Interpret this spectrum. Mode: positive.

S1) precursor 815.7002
60.0816:3 67.0550:3 69.0706:2 81.0705:4 86.0970:16[C5H12N+] 95.0861:3 116.9682:13 124.9999:10[C2H6O4P+] 184.0733:100[C5H15NO4P+] 185.0770:4 195.0361:19 620.7068:22[C43H90N+] 621.7097:17 815.6993:5[precursor]
Call: Fragments are those of a sphingomyelin. Mass fits SM 42:1;O2, C47H95N2O6P, as [M+H]+. Retention time: 1044 s.

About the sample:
Organism or sample type: Homo sapiens
Acquired on: Q-Exactive MS
Study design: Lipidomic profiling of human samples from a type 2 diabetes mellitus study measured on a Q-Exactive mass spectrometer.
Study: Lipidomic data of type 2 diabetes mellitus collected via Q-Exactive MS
